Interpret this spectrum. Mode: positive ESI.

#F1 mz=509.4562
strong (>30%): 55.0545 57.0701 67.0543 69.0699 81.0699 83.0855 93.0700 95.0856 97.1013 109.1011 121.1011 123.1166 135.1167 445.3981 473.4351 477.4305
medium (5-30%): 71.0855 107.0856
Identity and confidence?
Level 3: related to MG 24:1, with +C5H8 (+68.0626 Da). Likely C32H60O4, observed as [M+H]+. The scaffold is a hypothesis. Eluted at 10.6 min.
Peak formulas, by exact mass: 135.1167 C10H15+; 123.1166 C9H15+; 121.1011 C9H13+; 109.1011 C8H13+; 107.0856 C8H11+; 97.1013 C7H13+; 95.0856 C7H11+; 93.0700 C7H9+; 83.0855 C6H11+; 81.0699 C6H9+; 71.0855 C5H11+; 69.0699 C5H9+; 67.0543 C5H7+; 57.0701 C4H9+; 55.0545 C4H7+

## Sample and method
Source given for the study: community of bacterial strains
Mass spectrometer: Q Exactive Plus
Sample metadata: setting: sponge inner cup; medium: marine broth; method: Q Exactive Plus, C18, positive mode; material: bacterial culture ethyl acetate extract; extract: ethyl acetate
Title: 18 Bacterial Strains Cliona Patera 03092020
